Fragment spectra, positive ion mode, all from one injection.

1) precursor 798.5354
{"peakList": [[91.054, 0.05, "C7H7+"], [93.070, 0.08, "C7H9+"], [95.085, 0.09, "C7H11+"], [97.064, 0.06, "C6H9O+"], [97.101, 0.03], [105.069, 0.04], [107.085, 0.05, "C8H11+"], [109.101, 0.04, "C8H13+"], [117.069, 0.03], [119.085, 0.04], [120.966, 0.53], [121.101, 0.07, "C9H13+"], [124.999, 0.06], [131.085, 0.03], [135.116, 0.05, "C10H15+"], [145.100, 0.02], [145.997, 0.08, "C2H6NNaO3P+"], [164.007, 0.30, "C2H8NNaO4P+"], [167.979, 0.02], [176.991, 0.10, "C3H7NaO5P+"], [184.072, 1.00], [185.076, 0.09], [186.077, 0.04], [307.298, 0.17, "C21H39O+"], [427.257, 0.03], [445.267, 0.04], [487.220, 0.16, "C25H37NaO6P+"], [657.518, 0.16, "C43H70NaO3+ loss of C2H8NO4P"], [675.529, 0.06], [755.495, 0.04, "C43H73NaO7P+ loss of C2H5N"]]}
Assignment: Composition C45H78NNaO7P+; not identified further. Class: Glycerophospholipids. (p = 0.94). Retention 3326 s.

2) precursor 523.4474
{"peakList": [[109.101, 0.02], [119.085, 0.03], [123.116, 0.04, "C9H15+"], [145.100, 0.03], [157.100, 0.03], [159.116, 0.02], [169.100, 0.03], [171.116, 0.05, "C13H15+"], [173.131, 0.03], [183.116, 0.04, "C14H15+"], [185.131, 0.07, "C14H17+"], [197.131, 0.10, "C15H17+"], [211.147, 0.13, "C16H19+"], [225.162, 0.03], [267.209, 1.00, "C20H27+"]]}
Assignment: Composition C36H59O2+; not identified further. (p = 0.96). Retention 3398 s.

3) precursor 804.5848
{"peakList": [[91.054, 0.42, "C7H7+"], [93.070, 0.39, "C7H9+"], [95.049, 0.05, "C6H7O+"], [95.085, 0.26, "C7H11+"], [97.064, 0.04], [105.069, 0.30, "C8H9+"], [107.085, 0.25, "C8H11+"], [109.101, 0.11, "C8H13+"], [117.069, 0.20, "C9H9+"], [119.085, 0.31, "C9H11+"], [120.966, 0.22], [121.101, 0.18, "C9H13+"], [124.999, 0.05, "C2H6O4P+"], [129.069, 0.08, "C10H9+"], [131.085, 0.26, "C10H11+"], [133.100, 0.21, "C10H13+"], [135.080, 0.04], [135.116, 0.07, "C10H15+"], [141.069, 0.03], [143.085, 0.08, "C11H11+"], [145.100, 0.19, "C11H13+"], [147.080, 0.03], [147.116, 0.10, "C11H15+"], [155.085, 0.04], [157.100, 0.07, "C12H13+"], [159.116, 0.11, "C12H15+"], [161.132, 0.06, "C12H17+"], [164.007, 0.10], [169.100, 0.05, "C13H13+"], [171.116, 0.07, "C13H15+"], [173.131, 0.06, "C13H17+"], [184.072, 1.00, "C5H15NO4P+"], [322.345, 0.82, "C22H44N+"], [340.356, 0.05, "C22H46NO+"], [385.272, 0.72, "C25H37O3+"], [420.322, 0.33, "C22H47NO4P+"]]}
Assignment: Composition C47H83NO7P+; not identified further. Class: Glycerophospholipids. (p = 1.00). Retention 3495 s.

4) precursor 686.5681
{"peakList": [[91.054, 0.05, "C7H7+"], [93.069, 0.06, "C7H9+"], [95.085, 0.12, "C7H11+"], [97.101, 0.06, "C7H13+"], [105.069, 0.05, "C8H9+"], [107.085, 0.05, "C8H11+"], [109.101, 0.09, "C8H13+"], [117.069, 0.04, "C9H9+"], [119.085, 0.08, "C9H11+"], [121.101, 0.06, "C9H13+"], [123.117, 0.05, "C9H15+"], [131.085, 0.09, "C10H11+"], [133.100, 0.07, "C10H13+"], [135.116, 0.04, "C10H15+"], [143.085, 0.03, "C11H11+"], [145.100, 0.04, "C11H13+"], [147.115, 0.04, "C11H15+"], [149.044, 0.03], [157.101, 0.04, "C12H13+"], [159.116, 0.03, "C12H15+"], [161.132, 0.04, "C12H17+"], [171.117, 0.04, "C13H15+"], [173.131, 0.04, "C13H17+"], [184.072, 0.03], [185.131, 0.05, "C14H17+"], [201.163, 0.04, "C15H21+"], [227.178, 0.04, "C17H23+"], [266.283, 0.04], [267.282, 0.03], [285.276, 0.05, "C18H37O2+"], [293.224, 0.11, "C22H29+"], [311.236, 0.08, "C22H31O+"], [341.303, 1.00, "C21H41O3+"], [359.027, 0.04], [361.023, 0.03], [385.272, 0.17, "C25H37O3+"]]}
Assignment: DG 18:0_22:6, C43H72O5, [M+NH4]+ (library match). Retention 3496 s.

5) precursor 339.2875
{"peakList": [[93.070, 0.06, "C7H9+"], [95.085, 0.24, "C7H11+"], [97.064, 0.04, "C6H9O+"], [97.101, 0.17, "C7H13+"], [99.080, 0.01, "C6H11O+"], [101.059, 0.01], [107.085, 0.07, "C8H11+"], [109.101, 0.17, "C8H13+"], [111.080, 0.03, "C7H11O+"], [111.116, 0.07, "C8H15+"], [113.096, 0.01], [115.075, 0.01], [121.101, 0.19, "C9H13+"], [123.116, 0.06, "C9H15+"], [125.096, 0.04, "C8H13O+"], [125.132, 0.01, "C9H17+"], [127.111, 0.01], [135.116, 0.19, "C10H15+"], [137.132, 0.02, "C10H17+"], [139.111, 0.04, "C9H15O+"], [149.132, 0.10, "C11H17+ loss of C10H22O3"], [151.147, 0.02, "C11H19+ loss of C10H20O3"], [153.127, 0.02, "C10H17O+ loss of C11H22O2"], [163.147, 0.05, "C12H19+ loss of C9H20O3"], [165.163, 0.02, "C12H21+ loss of C9H18O3"], [167.142, 0.02, "C11H19O+ loss of C10H20O2"], [177.163, 0.03, "C13H21+ loss of C8H18O3"], [179.179, 0.01], [181.158, 0.01], [191.178, 0.02, "C14H23+ loss of C7H16O3"], [205.193, 0.01], [247.241, 0.07, "C18H31+ loss of C3H8O3"], [265.251, 0.08, "C18H33O+ loss of C3H6O2"], [339.288, 1.00, "C21H39O3+ precursor"]]}
Assignment: Composition C21H39O3+; not identified further. (p = 1.00). Retention 3517 s.

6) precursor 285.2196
{"peakList": [[91.054, 0.03], [93.070, 0.60, "C7H9+ loss of C13H20O"], [105.070, 0.02], [116.968, 0.04], [121.101, 1.00, "C9H13+ loss of C11H16O"], [193.158, 0.03], [215.142, 0.02], [285.220, 0.88, "C20H29O+ precursor"]]}
Assignment: Composition C20H29O+; not identified further. Class: Prenol lipids. (p = 0.99). Retention 3521 s.

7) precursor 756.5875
{"peakList": [[95.085, 0.06, "C7H11+"], [97.101, 0.05, "C7H13+"], [109.101, 0.05, "C8H13+"], [111.116, 0.02], [121.101, 0.03], [123.116, 0.03], [135.116, 0.04], [146.981, 0.39], [149.132, 0.02], [184.072, 0.09, "C5H15NO4P+"], [275.272, 0.02], [292.299, 0.11, "C20H38N+"], [293.283, 0.04], [339.288, 0.06, "C21H39O3+"], [367.319, 1.00, "C23H43O3+"], [390.275, 0.17, "C20H41NO4P+"], [441.235, 0.02], [551.500, 0.17, "C35H67O4+"], [573.483, 0.19, "C37H65O4+ loss of C6H18NO3P"], [697.473, 0.05]]}
Assignment: Composition C43H83NO7P+; not identified further. Class: Glycerophospholipids. (p = 0.99). Retention 3526 s.

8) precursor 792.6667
{"peakList": [[184.072, 0.11, "C9H12O4+•"], [185.076, 0.03], [186.077, 0.02], [252.267, 0.13, "C17H34N+"], [264.267, 1.00, "C18H34N+"], [265.271, 0.08], [282.278, 0.12, "C18H36NO+"], [612.605, 0.03], [614.620, 0.04, "C42H80NO+ loss of C6H10O6"], [630.616, 0.03]]}
Assignment: Likely formula C48H91NO8 ([M+H-H2O]+, ion C48H90NO7+). (p = 0.98). Retention 3527 s.

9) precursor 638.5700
{"peakList": [[283.262, 1.00, "C18H35O2+"], [311.293, 0.95, "C20H39O2+"], [339.288, 0.30, "C21H39O3+"], [603.531, 0.10, "C39H71O4+ loss of H2O + NH3"]]}
Assignment: Fragments are those of a diacylglycerol. Mass fits DG 18:1_18:1, C39H72O5, as [M+NH4]+. Retention 3528 s.

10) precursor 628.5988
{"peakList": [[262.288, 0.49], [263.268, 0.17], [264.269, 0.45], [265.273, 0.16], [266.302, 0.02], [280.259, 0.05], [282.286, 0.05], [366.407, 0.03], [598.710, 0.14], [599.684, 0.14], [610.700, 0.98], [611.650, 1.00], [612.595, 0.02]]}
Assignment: Head-group and chain ions give ceramide: Cer 18:1;O2/24:2, C42H79NO3, [M+H-H2O]+. Retention 3586 s.

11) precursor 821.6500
{"peakList": [[146.981, 0.13, "C2H5NaO4P+"], [184.072, 0.10], [598.588, 0.03], [616.600, 0.02], [638.582, 1.00], [762.574, 0.25, "C43H82NNaO6P+ loss of C3H9N"], [821.654, 0.03, "C46H91N2NaO6P+ precursor"]]}
Assignment: Likely formula C46H91N2O6P ([M+Na]+, ion C46H91N2NaO6P+). Class: Sphingolipids. (p = 0.99). Retention 3610 s.

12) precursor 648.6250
{"peakList": [[95.085, 0.04], [109.101, 0.03], [264.267, 0.08, "C18H34N+"], [266.283, 0.15, "C18H36N+"], [282.278, 0.08, "C18H36NO+"], [284.294, 0.29, "C18H38NO+"], [300.288, 0.03], [302.304, 0.06, "C18H40NO2+"], [347.329, 0.02], [612.605, 0.06, "C42H78NO+ loss of 2 H2O"], [630.616, 1.00, "C42H80NO2+ loss of H2O"], [648.626, 0.19, "C42H82NO3+ precursor"]]}
Assignment: Likely formula C42H81NO3 ([M+H]+, ion C42H82NO3+). (p = 0.98). Retention 3655 s.

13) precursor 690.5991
{"peakList": [[93.070, 0.04, "C7H9+"], [95.085, 0.15, "C7H11+"], [97.101, 0.06, "C7H13+"], [100.112, 0.03], [105.069, 0.07, "C8H9+"], [107.085, 0.04], [109.101, 0.11, "C8H13+"], [117.069, 0.04], [119.085, 0.07, "C9H11+"], [121.101, 0.15, "C9H13+"], [123.117, 0.06, "C9H15+"], [131.085, 0.05, "C10H11+"], [133.101, 0.05, "C10H13+"], [135.116, 0.06, "C10H15+"], [137.132, 0.03], [145.101, 0.04], [147.116, 0.04], [149.132, 0.03], [161.132, 0.04], [171.116, 0.04], [173.131, 0.04], [175.148, 0.04], [184.072, 0.19], [185.132, 0.04, "C14H17+"], [189.162, 0.03], [203.178, 0.14, "C15H23+"], [213.164, 0.03], [217.194, 0.11, "C16H25+"], [231.209, 0.03], [267.268, 0.03], [285.277, 0.05, "C18H37O2+"], [297.257, 0.13, "C22H33+"], [315.267, 0.33, "C22H35O+"], [341.303, 1.00, "C21H41O3+"], [389.303, 0.51, "C25H41O3+"], [655.559, 0.09]]}
Assignment: Fragments are those of a diacylglycerol. Mass fits DG 18:0_22:4, C43H76O5, as [M+NH4]+. Chain lengths come from the fragments; sn-positions and double-bond positions are open. Retention 3664 s.

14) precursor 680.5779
{"peakList": [[93.069, 0.02], [95.085, 0.10, "C7H11+"], [97.101, 0.06, "C7H13+"], [109.101, 0.07, "C8H13+"], [111.116, 0.04, "C8H15+"], [121.101, 0.08, "C9H13+"], [123.116, 0.05, "C9H15+"], [135.116, 0.10, "C10H15+"], [137.132, 0.03], [149.132, 0.05, "C11H17+"], [237.220, 0.06, "C16H29O+"], [247.241, 0.06, "C18H31+"], [265.251, 0.18, "C18H33O+"], [381.298, 1.00, "C23H41O4+"], [383.314, 0.08, "C23H43O4+"], [407.313, 0.08, "C25H43O4+"], [409.329, 0.44, "C25H45O4+"], [435.345, 0.02], [575.500, 0.30, "C37H67O4+ loss of C4H11NO2"], [603.531, 0.11, "C39H71O4+ loss of C2H7NO2"]]}
Assignment: Likely formula C41H74O6 ([M+NH4]+, ion C41H78NO6+). Class: Glycerolipids. (p = 0.97). Retention 3678 s.

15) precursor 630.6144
{"peakList": [[252.267, 0.13, "C17H34N+"], [264.267, 1.00, "C18H34N+"], [282.278, 0.21, "C18H36NO+"], [612.605, 0.03]]}
Assignment: Likely formula C42H81NO3 ([M+H-H2O]+, ion C42H80NO2+). Class: Sphingolipids. (p = 1.00). Retention 3715 s.

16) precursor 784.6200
{"peakList": [[95.085, 0.05, "C7H11+"], [97.101, 0.04], [109.101, 0.05, "C8H13+"], [111.116, 0.02], [121.101, 0.02], [123.116, 0.03], [124.999, 0.03], [135.116, 0.03], [146.981, 0.45], [184.072, 1.00, "C5H15NO4P+"], [185.076, 0.05], [207.997, 0.05], [292.299, 0.05, "C20H38N+"], [294.314, 0.03], [321.314, 0.03], [339.288, 0.12, "C21H39O3+"], [365.304, 0.03], [367.319, 0.03], [390.275, 0.11, "C20H41NO4P+"], [392.291, 0.06, "C20H43NO4P+"], [393.335, 0.30, "C25H45O3+"], [395.350, 0.57, "C25H47O3+"], [421.365, 0.07, "C27H49O3+"], [441.236, 0.02], [446.336, 0.02], [579.532, 0.19, "C37H71O4+"], [601.513, 0.24], [725.503, 0.07]]}
Assignment: Composition C45H87NO7P+; not identified further. (p = 0.97). Retention 3748 s.

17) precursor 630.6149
{"peakList": [[250.252, 0.12, "C17H32N+"], [262.252, 1.00, "C18H32N+"], [264.267, 0.03], [280.262, 0.19, "C18H34NO+"], [368.387, 0.02], [612.605, 0.05, "C42H78NO+ loss of H2O"], [630.614, 0.02, "C42H80NO2+ precursor"]]}
Assignment: Composition C42H80NO2+; not identified further. (p = 1.00). Retention 3779 s.

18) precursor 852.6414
{"peakList": [[91.054, 0.25, "C7H7+"], [93.070, 0.11, "C7H9+"], [95.085, 0.33, "C7H11+"], [97.065, 0.03], [97.101, 0.09, "C7H13+"], [105.069, 0.19, "C8H9+"], [107.085, 0.10, "C8H11+"], [109.101, 0.20, "C8H13+"], [111.116, 0.06, "C8H15+"], [117.070, 0.08, "C9H9+"], [119.085, 0.25, "C9H11+"], [120.966, 0.04], [121.100, 0.09, "C9H13+"], [123.080, 0.03], [123.116, 0.10, "C9H15+"], [124.999, 0.06, "C2H6O4P+"], [129.070, 0.03], [131.085, 0.07, "C10H11+"], [133.101, 0.18, "C10H13+"], [137.132, 0.05, "C10H17+"], [143.085, 0.04], [145.100, 0.06, "C11H13+"], [147.116, 0.05, "C11H15+"], [159.116, 0.03], [161.131, 0.03], [164.007, 0.03], [167.979, 0.04], [171.116, 0.05, "C13H15+"], [184.072, 1.00, "C5H15NO4P+"], [185.076, 0.12], [203.178, 0.13, "C15H23+"], [330.277, 0.11, "C22H36NO+"], [394.404, 0.06, "C26H52NO+"], [425.397, 0.62, "C27H53O3+"], [479.408, 0.04, "C30H55O4+"], [711.623, 0.13, "C47H83O4+ loss of C2H8NO4P"]]}
Assignment: Composition C49H91NO8P+; not identified further. Class: Glycerophospholipids. (p = 0.99). Retention 3800 s.

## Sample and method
Species: Mus musculus
MS platform: LTQ Orbitrap Velos
Preparation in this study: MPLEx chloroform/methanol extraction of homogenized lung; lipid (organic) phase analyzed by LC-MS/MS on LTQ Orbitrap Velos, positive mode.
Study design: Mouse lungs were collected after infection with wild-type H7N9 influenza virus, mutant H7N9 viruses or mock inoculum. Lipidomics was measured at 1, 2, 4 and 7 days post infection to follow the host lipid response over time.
Time: 4 days
Method: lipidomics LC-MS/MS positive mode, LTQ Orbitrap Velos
Material: lung
Title: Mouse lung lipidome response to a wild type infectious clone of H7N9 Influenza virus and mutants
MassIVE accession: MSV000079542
